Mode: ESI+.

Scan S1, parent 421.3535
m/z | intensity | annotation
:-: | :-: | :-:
89.0595 | 100.0 | 
133.0859 | 97.9 | 
239.1493 | 59.1 | C10H23O6+ (C13H26 lost)
85.1011 | 28.8 | C6H13+
177.1137 | 24.5 | 
180.9900 | 14.3 | 
151.0992 | 12.2 | 
127.1525 | 10.1 | 
99.1169 | 9.3 | C7H15+
240.1541 | 9.1 | 
Likely formula C23H48O6 ([M+H]+, ion C23H49O6+). tR 6.3 min.
Ranked candidates for C23H48O6 [M+H]+: 2-[2-[2-[2-(2-tridecoxyethoxy)ethoxy]ethoxy]ethoxy]ethanol, CCCCCCCCCCCCCOCCOCCOCCOCCOCCO, p=0.46; CC(C)CC(C)CC(C)CC(C)COCCOCCOCCOCCOCCO, p=0.04; CC(C)CC(C)CCCC(C)CCOCCOCCOCCOCCOCCO, p=0.03; none of these, p=0.47

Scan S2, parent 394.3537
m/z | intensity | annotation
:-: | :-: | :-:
195.1232 | 100.0 | C8H19O5+ (C13H29N lost)
133.0856 | 42.3 | 
89.0593 | 40.4 | 
151.0969 | 17.5 | C6H15O4+
85.1006 | 15.0 | C6H13+
107.0702 | 14.2 | C4H11O3+
377.3329 | 14.1 | 
177.1136 | 8.5 | 
90.0622 | 8.1 | 
183.2125 | 6.0 | 
Likely formula C21H44O5 ([M+NH4]+, ion C21H48NO5+). tR 6.3 min.
Ranked candidates for C21H44O5 [M+NH4]+: 2-[2-[2-(2-tridecoxyethoxy)ethoxy]ethoxy]ethanol, CCCCCCCCCCCCCOCCOCCOCCOCCO, p=0.13; 2-[2-[2-(2-tridecan-7-yloxyethoxy)ethoxy]ethoxy]ethanol, CCCCCCC(CCCCCC)OCCOCCOCCOCCO, p=0.06; CCCCCCCCCCCC(C)OCCOCCOCCOCCO (in silico), p=0.04; none of these, p=0.77

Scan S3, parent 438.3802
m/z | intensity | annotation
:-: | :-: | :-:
239.1504 | 100.0 | C10H23O6+ (C13H29N lost)
133.0869 | 65.8 | 
89.0590 | 35.8 | 
421.3515 | 21.8 | C23H49O6+ (NH3 lost)
195.1241 | 15.0 | C8H19O5+
177.1129 | 13.7 | 
85.0995 | 13.5 | 
240.1581 | 13.3 | 
183.2151 | 6.2 | 
99.1168 | 5.2 | C7H15+
Likely formula C23H48O6 ([M+NH4]+, ion C23H52NO6+). tR 6.3 min.
Ranked candidates for C23H48O6 [M+NH4]+: 2-[2-[2-[2-(2-tridecoxyethoxy)ethoxy]ethoxy]ethoxy]ethanol, CCCCCCCCCCCCCOCCOCCOCCOCCOCCO, p=0.30; none of these, p=0.70

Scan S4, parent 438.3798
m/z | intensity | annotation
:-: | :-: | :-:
239.1498 | 100.0 | C10H23O6+ (C13H29N lost)
133.0865 | 68.2 | 
89.0590 | 56.8 | 
421.3521 | 23.0 | C23H49O6+ (NH3 lost)
177.1136 | 21.5 | 
195.1234 | 10.5 | C8H19O5+
240.1527 | 10.1 | 
85.0999 | 8.5 | 
99.1175 | 7.3 | C7H15+
151.0970 | 6.9 | C6H15O4+
Likely formula C23H48O6 ([M+NH4]+, ion C23H52NO6+). tR 6.3 min.
Ranked candidates for C23H48O6 [M+NH4]+: 2-[2-[2-[2-(2-tridecoxyethoxy)ethoxy]ethoxy]ethoxy]ethanol, CCCCCCCCCCCCCOCCOCCOCCOCCOCCO, p=0.30; none of these, p=0.70

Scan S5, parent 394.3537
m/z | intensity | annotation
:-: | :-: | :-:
195.1227 | 100.0 | C8H19O5+ (C13H29N lost)
89.0594 | 49.7 | 
133.0870 | 35.7 | 
377.3268 | 15.6 | C21H45O5+ (NH3 lost)
177.1122 | 13.7 | 
151.0954 | 12.1 | 
196.1249 | 7.6 | 
107.0682 | 6.3 | 
85.0996 | 5.4 | 
271.2639 | 5.4 | 
Likely formula C21H44O5 ([M+NH4]+, ion C21H48NO5+). tR 6.3 min.
Ranked candidates for C21H44O5 [M+NH4]+: 2-[2-[2-(2-tridecoxyethoxy)ethoxy]ethoxy]ethanol, CCCCCCCCCCCCCOCCOCCOCCOCCO, p=0.30; 2-[2-[2-[2-(11-methyldodecoxy)ethoxy]ethoxy]ethoxy]ethanol, CC(C)CCCCCCCCCCOCCOCCOCCOCCO, p=0.05; none of these, p=0.65

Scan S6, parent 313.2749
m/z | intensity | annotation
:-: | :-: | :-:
313.2752 | 100.0 | C19H37O3+ (precursor)
85.1006 | 13.6 | C6H13+
95.0849 | 8.6 | C7H11+
257.2479 | 7.7 | C16H33O2+ (C3H4O lost)
109.1005 | 6.1 | C8H13+
239.2377 | 5.5 | C16H31O+ (C3H6O2 lost)
149.0603 | 5.2 | 
83.0847 | 5.0 | C6H11+
81.0698 | 4.9 | C6H9+
97.1013 | 3.6 | C7H13+
The ion is C19H37O3+. tR 6.6 min.

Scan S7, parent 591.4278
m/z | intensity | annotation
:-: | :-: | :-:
411.3637 | 100.0 | C29H47O+ (C6H12O6 lost)
412.3661 | 24.5 | 
589.4253 | 15.8 | 
429.3738 | 5.5 | C29H49O2+ (C6H10O5 lost)
591.4222 | 5.2 | C35H59O7+ (precursor)
133.0879 | 3.8 | 
157.1020 | 3.8 | 
81.0693 | 3.7 | 
109.1011 | 2.7 | 
413.3705 | 2.4 | 
Likely formula C35H58O7 ([M+H]+, ion C35H59O7+). tR 6.7 min.
Ranked candidates for C35H58O7 [M+H]+: CCC(CCC(C)C1CCC2C3C(=O)C=C4CC(OC5OC(CO)C(O)C(O)C5O)CCC4(C)C3CCC12C)C(C)C, p=0.47; none of these, p=0.53

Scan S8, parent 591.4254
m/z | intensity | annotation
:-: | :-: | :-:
411.3629 | 100.0 | C29H47O+ (C6H12O6 lost)
412.3658 | 27.5 | 
589.4290 | 15.5 | 
429.3771 | 8.9 | 
81.0704 | 7.7 | C6H9+
413.3679 | 7.1 | 
147.1177 | 3.7 | 
107.0475 | 3.2 | 
123.0389 | 2.8 | 
137.1299 | 2.2 | 
Likely formula C35H58O7 ([M+H]+, ion C35H59O7+). tR 6.7 min.
Ranked candidates for C35H58O7 [M+H]+: CCC(CCC(C)C1CCC2C3C(=O)C=C4CC(OC5OC(CO)C(O)C(O)C5O)CCC4(C)C3CCC12C)C(C)C, p=0.47; none of these, p=0.53

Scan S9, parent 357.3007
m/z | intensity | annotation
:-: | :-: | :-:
265.2527 | 100.0 | C18H33O+ (C3H8O3 lost)
339.2924 | 83.2 | 
247.2449 | 38.5 | 
121.1003 | 27.5 | 
81.0701 | 22.9 | C6H9+
83.0855 | 21.7 | C6H11+
163.0759 | 20.1 | 
355.2889 | 18.7 | 
135.1184 | 17.5 | 
95.0851 | 17.2 | C7H11+
Likely formula C21H40O4 ([M+H]+, ion C21H41O4+). tR 6.7 min.

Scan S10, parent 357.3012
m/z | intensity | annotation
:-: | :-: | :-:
265.2531 | 100.0 | C18H33O+ (C3H8O3 lost)
339.2907 | 99.9 | C21H39O3+ (H2O lost)
121.1020 | 59.5 | C9H13+
247.2435 | 56.3 | C18H31+ (C3H10O4 lost)
135.1175 | 50.4 | C10H15+
81.0691 | 30.4 | C6H9+
93.0689 | 28.6 | 
95.0852 | 28.1 | C7H11+
83.0842 | 27.2 | 
266.2560 | 24.8 | 
[M+H]+ of C21H40O4. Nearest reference: MG 18:1; the fit is partial. tR 6.8 min.

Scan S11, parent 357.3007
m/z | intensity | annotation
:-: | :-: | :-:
339.2908 | 100.0 | C21H39O3+ (H2O lost)
265.2558 | 87.7 | 
247.2427 | 68.6 | C18H31+ (C3H10O4 lost)
121.1012 | 40.9 | C9H13+
95.0858 | 31.6 | C7H11+
135.1167 | 29.7 | C10H15+
109.1004 | 26.7 | C8H13+
81.0703 | 26.4 | C6H9+
83.0851 | 25.2 | C6H11+
97.1004 | 24.2 | C7H13+
C21H40O4, seen as [M+H]+: MG 18:1. Double-bond position and branching are not determined. tR 6.8 min.

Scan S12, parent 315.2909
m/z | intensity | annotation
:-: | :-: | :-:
265.2534 | 100.0 | C18H33O+ (CH6O2 lost)
149.0602 | 97.5 | 
247.2421 | 75.5 | C18H31+ (CH8O3 lost)
121.1010 | 40.5 | C9H13+ (C10H26O3 lost)
105.0337 | 31.9 | 
135.1151 | 29.4 | 
95.0851 | 28.6 | C7H11+
149.1318 | 28.0 | C11H17+ (C8H22O3 lost)
97.1015 | 26.8 | C7H13+
111.1174 | 26.5 | C8H15+
Likely formula C19H38O3 ([M+H]+, ion C19H39O3+). tR 6.9 min.
Ranked candidates for C19H38O3 [M+H]+: methyl 8-hydroxyoctadecanoate, CCCCCCCCCCC(O)CCCCCCC(=O)OC, p=0.06; methyl (9R)-9-hydroxyoctadecanoate, CCCCCCCCCC(O)CCCCCCCC(=O)OC, p=0.04; methyl 13-hydroxyoctadecanoate, CCCCCC(O)CCCCCCCCCCCC(=O)OC, p=0.03; Octadecanoic acid, 7-hydroxy-, methyl ester, CCCCCCCCCCCC(O)CCCCCC(=O)OC, p=0.03; none of these, p=0.84

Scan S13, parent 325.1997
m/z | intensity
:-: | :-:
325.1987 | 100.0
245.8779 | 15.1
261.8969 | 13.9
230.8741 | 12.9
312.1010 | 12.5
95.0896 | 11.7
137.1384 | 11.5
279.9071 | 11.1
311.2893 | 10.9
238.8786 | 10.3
Not annotated. tR 7.0 min.

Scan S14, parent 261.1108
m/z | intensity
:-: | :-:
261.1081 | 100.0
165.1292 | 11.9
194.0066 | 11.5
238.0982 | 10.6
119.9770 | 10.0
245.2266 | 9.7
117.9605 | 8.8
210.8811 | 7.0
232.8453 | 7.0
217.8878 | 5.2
No annotation. tR 7.1 min.

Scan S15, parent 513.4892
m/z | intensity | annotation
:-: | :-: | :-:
257.2492 | 100.0 | C16H33O2+
239.2396 | 76.4 | 
95.0855 | 55.8 | C7H11+
85.1008 | 51.9 | C6H13+
109.1017 | 49.4 | C8H13+
83.0853 | 32.2 | C6H11+
81.0700 | 30.8 | C6H9+
275.2592 | 30.7 | C16H35O3+
123.1172 | 20.2 | C9H15+
137.1324 | 19.3 | C10H17+
The ion is C32H65O4+. tR 7.2 min.

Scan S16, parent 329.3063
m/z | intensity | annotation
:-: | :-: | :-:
247.2433 | 100.0 | C18H31+ (C2H10O3 lost)
265.2533 | 90.5 | C18H33O+ (C2H8O2 lost)
135.1168 | 42.0 | C10H15+ (C10H26O3 lost)
311.2961 | 38.8 | C20H39O2+ (H2O lost)
97.1008 | 33.2 | C7H13+
83.0852 | 31.3 | C6H11+
121.1010 | 29.0 | C9H13+
95.0855 | 28.7 | C7H11+
149.1328 | 24.8 | C11H17+ (C9H24O3 lost)
93.0696 | 24.7 | C7H9+
Likely formula C20H40O3 ([M+H]+, ion C20H41O3+). tR 7.2 min.
Ranked candidates for C20H40O3 [M+H]+: ethyl 12-hydroxyoctadecanoate, CCCCCCC(O)CCCCCCCCCCC(=O)OCC, p=0.09; ethyl 10-hydroxyoctadecanoate, CCCCCCCCC(O)CCCCCCCCC(=O)OCC, p=0.07; ethyl 9-hydroxyoctadecanoate, CCCCCCCCCC(O)CCCCCCCC(=O)OCC, p=0.06; none of these, p=0.78

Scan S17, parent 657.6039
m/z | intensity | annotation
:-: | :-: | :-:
311.2964 | 100.0 | C20H39O2+
312.2993 | 19.4 | 
265.2541 | 15.2 | C18H33O+
247.2429 | 11.8 | C18H31+
135.1170 | 9.0 | C10H15+
83.0856 | 6.1 | C6H11+
149.1329 | 6.0 | C11H17+
97.1006 | 5.6 | C7H13+
121.1005 | 4.9 | C9H13+
95.0848 | 4.9 | C7H11+
The ion is C40H81O6+. Likely class: Fatty Acyls. tR 7.3 min.

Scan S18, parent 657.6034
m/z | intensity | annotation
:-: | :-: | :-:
311.2957 | 100.0 | C20H39O2+
312.3005 | 20.8 | 
265.2541 | 16.1 | C18H33O+
247.2419 | 7.8 | C18H31+
95.0851 | 3.9 | 
135.1179 | 3.4 | 
121.1015 | 2.5 | 
248.2457 | 2.4 | 
149.1322 | 2.3 | 
266.2566 | 2.3 | 
The ion is C40H81O6+. Likely class: Fatty Acyls. tR 7.3 min.

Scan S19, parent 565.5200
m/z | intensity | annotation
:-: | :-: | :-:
265.2539 | 100.0 | C18H33O+
247.2435 | 35.3 | C18H31+
283.2631 | 21.4 | C18H35O2+
529.4979 | 19.4 | C36H65O2+ (2 H2O lost)
266.2577 | 16.2 | 
97.1002 | 12.1 | 
135.1182 | 9.9 | 
95.0850 | 9.5 | C7H11+
163.1484 | 9.1 | C12H19+
111.1165 | 9.1 | C8H15+
The ion is C36H69O4+. tR 7.3 min.

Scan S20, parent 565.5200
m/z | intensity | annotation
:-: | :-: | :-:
265.2541 | 100.0 | C18H33O+
247.2420 | 29.9 | C18H31+
283.2641 | 20.3 | C18H35O2+
95.0853 | 19.9 | C7H11+
121.1009 | 19.3 | C9H13+
81.0692 | 17.5 | C6H9+
135.1181 | 16.4 | 
266.2575 | 15.8 | 
97.1010 | 15.6 | C7H13+
83.0848 | 13.5 | C6H11+
The ion is C36H69O4+. Likely class: Fatty Acyls. tR 7.3 min.

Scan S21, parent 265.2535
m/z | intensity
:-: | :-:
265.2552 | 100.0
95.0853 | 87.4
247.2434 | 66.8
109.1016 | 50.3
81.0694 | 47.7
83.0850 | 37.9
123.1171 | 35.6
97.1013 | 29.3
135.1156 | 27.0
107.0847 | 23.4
Unknown. tR 7.3 min.

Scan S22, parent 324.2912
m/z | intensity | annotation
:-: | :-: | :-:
107.0857 | 100.0 | C8H11+
95.0856 | 98.9 | C7H11+
195.1752 | 89.8 | C13H23O+ (C7H15NO lost)
97.1006 | 79.1 | C7H13+
265.2518 | 79.1 | C18H33O+ (C2H5NO lost)
247.2403 | 78.0 | 
177.1701 | 70.4 | 
181.1583 | 58.1 | C12H21O+ (C8H17NO lost)
157.1190 | 57.5 | 
153.1318 | 57.0 | 
The ion is C20H38NO2+. tR 7.4 min.

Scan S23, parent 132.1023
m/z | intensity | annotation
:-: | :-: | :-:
86.0970 | 100.0 | C5H12N+ (CH2O2 lost)
132.1018 | 22.2 | C6H14NO2+ (precursor)
100.0110 | 16.1 | 
116.9708 | 14.3 | 
107.0139 | 13.8 | 
97.0108 | 12.3 | 
109.0231 | 11.4 | 
98.0057 | 10.9 | 
118.9570 | 9.1 | 
126.9638 | 8.4 | 
Likely formula C6H13NO2 ([M+H]+, ion C6H14NO2+). Likely class: Carboxylic acids and derivatives. tR 7.6 min.
Ranked candidates for C6H13NO2 [M+H]+: Leucine, CC(C)CC(N)C(=O)O, p=0.18; Isoleucine, CCC(C)C(N)C(=O)O, p=0.05; none of these, p=0.77

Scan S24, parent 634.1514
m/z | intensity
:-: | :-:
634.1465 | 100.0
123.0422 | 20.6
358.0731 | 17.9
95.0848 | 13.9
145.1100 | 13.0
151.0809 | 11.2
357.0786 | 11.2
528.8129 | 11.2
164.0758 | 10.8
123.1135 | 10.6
No annotation. tR 7.9 min.

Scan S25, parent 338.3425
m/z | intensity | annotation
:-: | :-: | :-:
338.3426 | 100.0 | C22H44NO+ (precursor)
321.3170 | 39.2 | C22H41O+ (NH3 lost)
83.0851 | 26.1 | C6H11+
303.3057 | 21.5 | C22H39+ (H2O + NH3 lost)
100.0752 | 17.1 | C5H10NO+
97.1018 | 16.2 | C7H13+
95.0843 | 15.6 | 
135.1177 | 14.6 | C10H15+
81.0694 | 13.3 | C6H9+
125.0965 | 12.0 | C8H13O+
Likely formula C22H43NO ([M+H]+, ion C22H44NO+). Likely class: Fatty Acyls. tR 8.1 min.

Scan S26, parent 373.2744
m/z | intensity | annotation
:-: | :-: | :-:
355.2639 | 100.0 | C24H35O2+ (H2O lost)
159.1178 | 20.8 | C12H15+
356.2660 | 17.9 | 
239.1834 | 12.6 | 
145.1023 | 11.2 | C11H13+
211.1638 | 10.2 | 
245.1581 | 10.0 | 
171.1160 | 9.7 | 
83.0854 | 8.5 | C6H11+
254.2059 | 8.2 | 
The ion is C24H37O3+. Likely class: Steroids and steroid derivatives. tR 8.8 min.

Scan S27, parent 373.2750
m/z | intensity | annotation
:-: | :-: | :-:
355.2635 | 100.0 | C24H35O2+ (H2O lost)
145.1023 | 21.0 | C11H13+
245.1515 | 18.6 | 
83.0898 | 15.7 | 
273.1832 | 14.3 | 
146.1078 | 13.1 | 
357.0695 | 12.2 | 
149.0661 | 12.0 | 
135.1195 | 11.8 | 
123.1172 | 10.4 | C9H15+
The ion is C24H37O3+. May be an in-source fragment. tR 8.8 min.

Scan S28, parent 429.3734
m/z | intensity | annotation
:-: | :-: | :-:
429.3736 | 100.0 | C29H49O2+ (precursor)
165.0917 | 95.1 | C10H13O2+
149.0975 | 14.4 | 
177.0905 | 13.2 | C11H13O2+
163.1119 | 12.9 | C11H15O+
191.1104 | 12.9 | 
175.1129 | 11.1 | C12H15O+
205.1209 | 10.7 | 
289.2212 | 9.7 | 
145.1011 | 8.2 | C11H13+
The ion is C29H49O2+. tR 9.0 min.

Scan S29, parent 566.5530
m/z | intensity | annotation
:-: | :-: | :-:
264.2702 | 100.0 | C18H34N+
548.5422 | 19.2 | C36H70NO2+ (H2O lost)
236.2374 | 17.2 | C16H30N+
265.2715 | 14.0 | 
282.2819 | 14.0 | 
117.0903 | 10.5 | C6H13O2+
252.2731 | 8.2 | 
549.5493 | 7.5 | 
310.3083 | 7.2 | 
161.1328 | 6.7 | C12H17+
Fragments are those of a ceramide. Mass fits Cer 18:1;O2/18:0, C36H71NO3, as [M+H]+. Double-bond positions are not determined. tR 9.0 min.

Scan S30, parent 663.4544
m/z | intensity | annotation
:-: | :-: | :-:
663.4552 | 100.0 | C42H64O4P+ (precursor)
439.2042 | 90.7 | C26H32O4P+
607.3945 | 80.7 | C38H56O4P+ (C4H8 lost)
383.1430 | 68.8 | C22H24O4P+
495.2618 | 64.1 | 
327.0820 | 57.5 | 
551.3311 | 54.1 | C34H48O4P+ (C8H16 lost)
251.0461 | 29.9 | 
608.3957 | 29.9 | 
496.2731 | 25.6 | C30H41O4P+•
C42H63O4P, [M+H]+: Tris(2,4-di-tert-butylphenyl)phosphate or an isomer (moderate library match). c1(OP(=O)(Oc2ccc(C(C)(C)C)cc2C(C)(C)C)Oc2ccc(C(C)(C)C)cc2C(C)(C)C)ccc(C(C)(C)C)cc1C(C)(C)C. tR 9.0 min.

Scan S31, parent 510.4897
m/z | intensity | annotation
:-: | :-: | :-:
264.2699 | 100.0 | C18H34N+
236.2373 | 22.4 | C16H30N+
492.4750 | 21.7 | 
265.2727 | 17.5 | 
282.2805 | 12.5 | C18H36NO+
237.2358 | 8.6 | 
474.4701 | 8.4 | C32H60NO+ (2 H2O lost)
254.2503 | 8.0 | 
493.4778 | 7.7 | 
252.2701 | 7.0 | C17H34N+
Level 3: Cer 18:1;O2/14:0 | C32H63NO3 | [M+H]+. Double-bond positions are not determined. tR 9.2 min.

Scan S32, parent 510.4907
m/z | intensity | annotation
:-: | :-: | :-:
264.2686 | 100.0 | C18H34N+
236.2355 | 38.9 | 
492.4752 | 33.6 | 
265.2764 | 14.8 | 
282.2814 | 14.6 | 
252.2701 | 11.7 | C17H34N+
254.2474 | 9.4 | C16H32NO+
228.2356 | 9.1 | 
209.1541 | 6.2 | C13H21O2+
125.1327 | 6.1 | C9H17+
Fragments are those of a ceramide. Mass fits Cer 18:1;O2/14:0, C32H63NO3, as [M+H]+. tR 9.2 min.

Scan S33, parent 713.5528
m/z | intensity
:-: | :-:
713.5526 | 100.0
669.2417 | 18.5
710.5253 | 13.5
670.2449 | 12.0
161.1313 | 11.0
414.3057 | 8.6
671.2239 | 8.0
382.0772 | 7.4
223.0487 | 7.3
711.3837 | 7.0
Unknown. tR 9.4 min.

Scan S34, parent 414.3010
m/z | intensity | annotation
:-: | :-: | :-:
414.3024 | 100.0 | C26H40NO3+ (precursor)
339.2693 | 38.6 | C24H35O+ (C2H5NO2 lost)
76.0399 | 28.7 | C2H6NO2+
201.1640 | 28.7 | C15H21+
321.2572 | 15.3 | C24H33+ (C2H7NO3 lost)
215.1788 | 14.8 | C16H23+ (C10H17NO3 lost)
158.0802 | 14.3 | 
121.0996 | 13.8 | 
175.1479 | 12.1 | C13H19+
212.1272 | 11.6 | 
The ion is C26H40NO3+. tR 9.4 min.

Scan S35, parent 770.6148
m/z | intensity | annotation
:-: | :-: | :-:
262.2538 | 100.0 | C18H32N+
752.6021 | 52.9 | C44H82NO8+ (H2O lost)
590.5524 | 49.3 | C38H72NO3+ (C6H12O6 lost)
572.5414 | 47.9 | C38H70NO2+ (C6H14O7 lost)
591.5544 | 19.1 | 
250.2540 | 18.5 | C17H32N+
753.6050 | 15.9 | 
263.2592 | 13.6 | 
280.2670 | 13.6 | 
560.5544 | 8.6 | 
[M+H]+ of HexCer 38:2;O3, C44H83NO9. tR 9.4 min.

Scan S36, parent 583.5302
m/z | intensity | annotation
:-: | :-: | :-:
265.2540 | 100.0 | C18H33O+
283.2645 | 84.6 | C18H35O2+
247.2435 | 27.9 | C18H31+
266.2573 | 20.5 | 
284.2685 | 14.6 | 
529.4992 | 10.5 | C36H65O2+ (3 H2O lost)
213.1872 | 8.8 | 
135.1169 | 8.7 | C10H15+
83.0850 | 8.6 | C6H11+
95.0855 | 8.5 | C7H11+
The ion is C36H71O5+. tR 9.4 min.

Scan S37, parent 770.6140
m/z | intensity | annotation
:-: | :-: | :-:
262.2541 | 100.0 | C18H32N+
590.5509 | 42.9 | C38H72NO3+ (C6H12O6 lost)
752.6047 | 40.7 | C44H82NO8+ (H2O lost)
572.5371 | 29.9 | 
263.2569 | 29.5 | 
591.5538 | 25.7 | C42H71O+ (C2H13NO8 lost)
753.6157 | 18.0 | C44H83NO8+•
573.5466 | 14.7 | C35H73O5+ (C9H11NO4 lost)
280.2661 | 13.0 | 
574.5505 | 11.8 | C42H70+•
Likely formula C44H83NO9 ([M+H]+, ion C44H84NO9+). tR 9.5 min.

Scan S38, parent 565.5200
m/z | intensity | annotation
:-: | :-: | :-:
265.2527 | 100.0 | C18H33O+
247.2458 | 21.4 | 
83.0855 | 17.8 | C6H11+
121.1017 | 16.4 | C9H13+
283.2634 | 14.8 | C18H35O2+
529.4956 | 14.6 | C36H65O2+ (2 H2O lost)
81.0691 | 13.6 | C6H9+
135.1202 | 11.2 | 
266.2590 | 11.2 | 
149.1329 | 11.0 | C11H17+
The ion is C36H69O4+. tR 9.5 min.

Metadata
Organism or sample type: Homo sapiens
Acquired on: maXis
Cesarean delivery: No
Treatment: antibiotic use: <1 week
Material: stool
Extract: 90% ethanol
Clinical group: rotavirus vaccine responder
Study: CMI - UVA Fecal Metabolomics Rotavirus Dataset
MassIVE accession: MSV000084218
